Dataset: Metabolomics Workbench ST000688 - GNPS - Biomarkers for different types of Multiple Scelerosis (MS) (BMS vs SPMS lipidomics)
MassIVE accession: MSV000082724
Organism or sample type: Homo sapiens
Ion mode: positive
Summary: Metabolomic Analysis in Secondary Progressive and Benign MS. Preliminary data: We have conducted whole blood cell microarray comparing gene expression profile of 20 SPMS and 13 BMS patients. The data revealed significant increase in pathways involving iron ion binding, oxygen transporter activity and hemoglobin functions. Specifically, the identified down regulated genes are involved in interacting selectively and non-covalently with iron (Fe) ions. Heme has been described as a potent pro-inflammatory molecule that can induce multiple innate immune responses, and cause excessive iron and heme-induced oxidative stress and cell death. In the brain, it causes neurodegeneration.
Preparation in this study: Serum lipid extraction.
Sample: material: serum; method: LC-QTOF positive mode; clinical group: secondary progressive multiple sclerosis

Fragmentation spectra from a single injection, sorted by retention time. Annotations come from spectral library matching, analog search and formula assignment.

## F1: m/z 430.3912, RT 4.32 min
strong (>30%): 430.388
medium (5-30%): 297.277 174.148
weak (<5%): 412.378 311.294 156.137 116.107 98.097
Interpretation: Likely formula C25H51NO4 ([M+H]+, ion C25H52NO4+). Likely class: Fatty Acyls. (p = 0.98).
Possible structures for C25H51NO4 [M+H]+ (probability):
CCCCCCCCCCCCCCCC(=O)OC(C)CN(CC(C)O)CC(C)O (in silico), p=0.17
something else, p=0.83
Annotated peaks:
98.097 = C6H12N+
116.107 = C6H14NO+
156.137 = C9H18NO+
174.148 = C9H20NO2+
297.277 = C19H37O2+
311.294 = C20H39O2+
412.378 = C25H50NO3+ (loss of H2O)
430.388 = precursor

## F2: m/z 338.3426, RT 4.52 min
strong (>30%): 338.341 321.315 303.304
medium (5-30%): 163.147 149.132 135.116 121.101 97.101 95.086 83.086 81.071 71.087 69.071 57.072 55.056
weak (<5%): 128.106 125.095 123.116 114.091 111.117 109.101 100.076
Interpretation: [M+H]+ of FA 22:1 amide, C22H43NO; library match, given at the level the spectrum supports. (fatty acid amide).
Annotated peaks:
81.071 = C6H9+
83.086 = C6H11+
95.086 = C7H11+
97.101 = C7H13+
100.076 = C5H10NO+
109.101 = C8H13+
111.117 = C8H15+
114.091 = C6H12NO+
121.101 = C9H13+
123.116 = C9H15+
125.095 = C8H13O+
128.106 = C7H14NO+
135.116 = C10H15+
149.132 = C11H17+
163.147 = C12H19+
303.304 = C22H39+ (loss of H2O + NH3)
321.315 = C22H41O+ (loss of NH3)
338.341 = precursor

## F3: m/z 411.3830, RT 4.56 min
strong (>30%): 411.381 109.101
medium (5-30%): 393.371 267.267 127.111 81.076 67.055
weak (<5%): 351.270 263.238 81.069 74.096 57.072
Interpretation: The ion is C26H51O3+. Likely class: Fatty Acyls. (p = 1.00).
Annotated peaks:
109.101 = C8H13+
127.111 = C8H15O+
267.267 = C18H35O+
393.371 = C26H49O2+ (loss of H2O)
411.381 = precursor

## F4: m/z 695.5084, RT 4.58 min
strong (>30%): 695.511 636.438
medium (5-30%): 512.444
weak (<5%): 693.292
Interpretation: Likely formula C37H73N2O6P ([M+Na]+, ion C37H73N2NaO6P+). Likely class: Sphingolipids. (p = 0.99).
Annotated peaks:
636.438 = C34H64NNaO6P+ (loss of C3H9N)
695.511 = precursor

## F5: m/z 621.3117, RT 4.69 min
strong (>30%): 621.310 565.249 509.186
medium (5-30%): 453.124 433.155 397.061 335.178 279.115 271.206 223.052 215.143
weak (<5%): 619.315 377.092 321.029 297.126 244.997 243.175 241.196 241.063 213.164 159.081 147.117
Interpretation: Likely formula C33H50O7P2 ([M+H]+, ion C33H51O7P2+). Likely class: Benzene and substituted derivatives. (p = 0.96).
Possible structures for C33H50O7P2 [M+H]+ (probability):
CC(C)(C)c1ccc(OP2OCC3(CO2)COP(=O)(Oc2ccc(C(C)(C)C)cc2C(C)(C)C)OC3)c(C(C)(C)C)c1, p=0.30
CC(C)(C)c1ccc(OP2(=O)OCC3(CO2)COP(=O)(c2ccc(C(C)(C)C)cc2C(C)(C)C)OC3)c(C(C)(C)C)c1 (in silico), p=0.04
something else, p=0.66
Annotated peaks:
215.143 = C15H19O+
223.052 = C11H12O3P+
241.196 = C18H25+
243.175 = C17H23O+
271.206 = C19H27O+
377.092 = C15H23O7P2+
397.061 = C17H19O7P2+
433.155 = C19H31O7P2+
453.124 = C21H27O7P2+
509.186 = C25H35O7P2+
565.249 = C29H43O7P2+ (loss of C4H8)
621.310 = precursor

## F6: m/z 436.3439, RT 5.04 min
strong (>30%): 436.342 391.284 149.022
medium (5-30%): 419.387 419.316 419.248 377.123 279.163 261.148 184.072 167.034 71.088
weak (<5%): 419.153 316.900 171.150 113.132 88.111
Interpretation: Likely formula C26H42O4 ([M+NH4]+, ion C26H46NO4+). Likely class: Benzene and substituted derivatives. (p = 0.92).
Annotated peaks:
149.022 = C8H5O3+
167.034 = C8H7O4+
391.284 = C24H39O4+ (loss of C2H7N)
419.316 = C26H43O4+ (loss of NH3)
436.342 = precursor

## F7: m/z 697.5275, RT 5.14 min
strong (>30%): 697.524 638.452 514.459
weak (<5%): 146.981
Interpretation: [M+Na]+ of SM 32:1;O2, C37H75N2O6P. (p = 0.96).
Annotated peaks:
638.452 = C34H66NNaO6P+ (loss of C3H9N)
697.524 = precursor

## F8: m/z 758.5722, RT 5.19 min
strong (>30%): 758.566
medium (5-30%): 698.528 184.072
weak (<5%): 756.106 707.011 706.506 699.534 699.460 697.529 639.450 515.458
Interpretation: Lipid: PC 34:2 (C42H80NO8P, [M+H]+).
Annotated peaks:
184.072 = C5H15NO4P+
515.458 = C31H64O3P+
698.528 = C40H75O7P+•
758.566 = precursor

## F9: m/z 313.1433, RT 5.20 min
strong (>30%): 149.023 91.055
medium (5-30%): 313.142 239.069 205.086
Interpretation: Benzyl butyl phthalate, CCCCOC(=O)c1ccccc1C(=O)OCc1ccccc1 or a close isomer (C19H20O4, [M+H]+). Likely class: Benzene and substituted derivatives. (p = 0.96).
Possible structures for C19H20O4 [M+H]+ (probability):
Benzyl butyl phthalate, CCCCOC(=O)c1ccccc1C(=O)OCc1ccccc1, p=0.42
something else, p=0.58
Annotated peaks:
91.055 = C7H7+
149.023 = C8H5O3+
205.086 = C12H13O3+
239.069 = C15H11O3+ (loss of C4H10O)
313.142 = precursor

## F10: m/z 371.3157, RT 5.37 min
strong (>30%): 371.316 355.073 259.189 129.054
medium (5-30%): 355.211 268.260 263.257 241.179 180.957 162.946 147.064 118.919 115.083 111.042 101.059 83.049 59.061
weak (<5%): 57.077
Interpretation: The ion is C22H43O4+. (p = 0.98).
Annotated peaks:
83.049 = C5H7O+
101.059 = C5H9O2+
129.054 = C6H9O3+
147.064 = C6H11O4+
241.179 = C14H25O3+
259.189 = C14H27O4+
371.316 = precursor

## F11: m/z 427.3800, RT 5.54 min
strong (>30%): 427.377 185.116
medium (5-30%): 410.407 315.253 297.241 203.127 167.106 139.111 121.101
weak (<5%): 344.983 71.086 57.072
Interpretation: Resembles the [M+H]+ spectrum of Di(2-ethylhexyl) adipate (CCCCC(CC)COC(=O)CCCCC(=O)OCC(CC)CCCC, m/z 371.3156); the precursor differs by +C4H8. Likely C26H50O4, observed as [M+H]+. Treat the relationship as a lead only.
Annotated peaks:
71.086 = C5H11+
139.111 = C9H15O+
167.106 = C10H15O2+
185.116 = C10H17O3+
203.127 = C10H19O4+
297.241 = C18H33O3+
315.253 = C18H35O4+
427.377 = precursor

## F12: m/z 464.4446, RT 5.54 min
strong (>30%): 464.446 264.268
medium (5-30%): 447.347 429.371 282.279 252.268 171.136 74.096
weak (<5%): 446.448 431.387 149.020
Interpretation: ceramide; Cer 18:1;O2/12:0; C30H59NO3; [M+H-H2O]+.
Annotated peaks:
74.096 = C4H12N+
252.268 = C17H34N+
264.268 = C18H34N+
282.279 = C18H36NO+
464.446 = precursor

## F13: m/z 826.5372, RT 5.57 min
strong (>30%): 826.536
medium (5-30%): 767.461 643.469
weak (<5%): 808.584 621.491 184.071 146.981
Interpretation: Likely formula C46H78NO8P ([M+Na]+, ion C46H78NNaO8P+). Likely class: Glycerophospholipids. (p = 0.99).
Annotated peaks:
146.981 = C2H5NaO4P+
767.461 = C43H69NaO8P+ (loss of C3H9N)
826.536 = precursor

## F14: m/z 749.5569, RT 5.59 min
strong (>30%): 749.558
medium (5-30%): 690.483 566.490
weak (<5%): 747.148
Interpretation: Likely formula C41H79N2O6P ([M+Na]+, ion C41H79N2NaO6P+). Likely class: Sphingolipids. (p = 0.99).
Annotated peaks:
690.483 = C38H70NNaO6P+ (loss of C3H9N)
749.558 = precursor

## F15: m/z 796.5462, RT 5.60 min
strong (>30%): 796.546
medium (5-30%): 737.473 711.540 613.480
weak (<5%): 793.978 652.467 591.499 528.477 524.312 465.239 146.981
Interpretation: [M+Na]+ of PC 34:2;O, C42H80NO9P. (p = 0.96).
Annotated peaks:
146.981 = C2H5NaO4P+
465.239 = C23H39NaO6P+
524.312 = C26H48NNaO6P+
737.473 = C39H71NaO9P+ (loss of C3H9N)
796.546 = precursor

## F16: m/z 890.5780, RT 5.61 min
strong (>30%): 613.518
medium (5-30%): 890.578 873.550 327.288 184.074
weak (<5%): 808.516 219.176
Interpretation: Lipid: PI 37:4 (C46H81O13P, [M+NH4]+).
Annotated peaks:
327.288 = C20H39O3+
613.518 = C40H69O4+
873.550 = C46H82O13P+ (loss of NH3)
890.578 = precursor

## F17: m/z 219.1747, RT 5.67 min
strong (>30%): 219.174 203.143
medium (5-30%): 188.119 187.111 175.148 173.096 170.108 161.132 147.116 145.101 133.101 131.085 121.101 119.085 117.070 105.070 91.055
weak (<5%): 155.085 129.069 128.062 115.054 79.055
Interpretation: The ion is C15H23O+. (p = 1.00).
Annotated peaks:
79.055 = C6H7+
91.055 = C7H7+
105.070 = C8H9+
115.054 = C9H7+
117.070 = C9H9+
119.085 = C9H11+
121.101 = C9H13+ (loss of C6H10O)
131.085 = C10H11+ (loss of C5H12O)
133.101 = C10H13+ (loss of C5H10O)
145.101 = C11H13+ (loss of C4H10O)
147.116 = C11H15+ (loss of C4H8O)
161.132 = C12H17+ (loss of C3H6O)
175.148 = C13H19+ (loss of C2H4O)
203.143 = C14H19O+ (loss of CH4)
219.174 = precursor

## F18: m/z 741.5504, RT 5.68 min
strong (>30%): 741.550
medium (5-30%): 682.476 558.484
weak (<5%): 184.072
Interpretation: Likely formula C39H79N2O7P ([M+Na]+, ion C39H79N2NaO7P+). Likely class: Sphingolipids. (p = 0.96).
Annotated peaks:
682.476 = C36H70NNaO7P+ (loss of C3H9N)
741.550 = precursor

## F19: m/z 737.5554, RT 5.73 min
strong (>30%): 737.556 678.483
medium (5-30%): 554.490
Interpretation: Likely formula C40H79N2O6P ([M+Na]+, ion C40H79N2NaO6P+). (p = 0.99).
Annotated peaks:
678.483 = C37H70NNaO6P+ (loss of C3H9N)
737.556 = precursor

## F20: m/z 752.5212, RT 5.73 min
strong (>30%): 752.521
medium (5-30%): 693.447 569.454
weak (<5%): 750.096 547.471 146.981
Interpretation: Likely formula C40H76NO8P ([M+Na]+, ion C40H76NNaO8P+). Likely class: Glycerophospholipids. (p = 0.98).
Annotated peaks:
146.981 = C2H5NaO4P+
693.447 = C37H67NaO8P+ (loss of C3H9N)
752.521 = precursor

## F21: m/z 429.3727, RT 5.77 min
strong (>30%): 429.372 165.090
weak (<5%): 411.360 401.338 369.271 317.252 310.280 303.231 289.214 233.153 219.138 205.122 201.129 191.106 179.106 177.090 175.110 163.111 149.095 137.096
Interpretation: The ion is C29H49O2+. Likely class: Prenol lipids. (p = 0.98).
Annotated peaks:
149.095 = C10H13O+
163.111 = C11H15O+
165.090 = C10H13O2+
177.090 = C11H13O2+
191.106 = C12H15O2+
205.122 = C13H17O2+
219.138 = C14H19O2+
401.338 = C27H45O2+ (loss of C2H4)
411.360 = C29H47O+ (loss of H2O)
429.372 = precursor

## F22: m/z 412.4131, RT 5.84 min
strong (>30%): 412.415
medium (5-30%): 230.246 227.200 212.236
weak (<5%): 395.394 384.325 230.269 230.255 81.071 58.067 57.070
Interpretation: Likely formula C26H53NO2 ([M+H]+, ion C26H54NO2+). Likely class: Fatty Acyls. (p = 0.98).
Possible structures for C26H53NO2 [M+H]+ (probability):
CCCCCCCCCCCCNCCOC(=O)CCCCCCCCCCC (in silico), p=0.14
something else, p=0.86
Annotated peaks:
57.070 = C4H9+
212.236 = C14H30N+
227.200 = C14H27O2+
230.246 = C14H32NO+
412.415 = precursor

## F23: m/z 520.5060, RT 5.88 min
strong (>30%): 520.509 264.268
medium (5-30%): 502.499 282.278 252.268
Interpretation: The ion is C34H66NO2+. Likely class: Sphingolipids. (p = 1.00).
Annotated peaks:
252.268 = C17H34N+
264.268 = C18H34N+
282.278 = C18H36NO+
502.499 = C34H64NO+ (loss of H2O)
520.509 = precursor

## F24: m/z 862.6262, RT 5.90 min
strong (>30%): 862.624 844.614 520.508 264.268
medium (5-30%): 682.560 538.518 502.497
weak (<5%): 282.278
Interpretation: [M+H]+ of Hex2Cer 18:1;O2/16:0, C46H87NO13; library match, given at the level the spectrum supports. (dihexosylceramide).
Annotated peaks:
264.268 = C18H34N+
282.278 = C18H36NO+
502.497 = C34H64NO+
520.508 = C34H66NO2+
538.518 = C34H68NO3+
682.560 = C40H76NO7+
862.624 = precursor

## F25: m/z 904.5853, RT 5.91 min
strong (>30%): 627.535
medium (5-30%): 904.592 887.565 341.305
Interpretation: Likely formula C47H83O13P ([M+NH4]+, ion C47H87NO13P+). Likely class: Glycerophospholipids. (p = 0.99).
Annotated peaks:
341.305 = C21H41O3+
627.535 = C41H71O4+
887.565 = C47H84O13P+ (loss of NH3)
904.592 = precursor
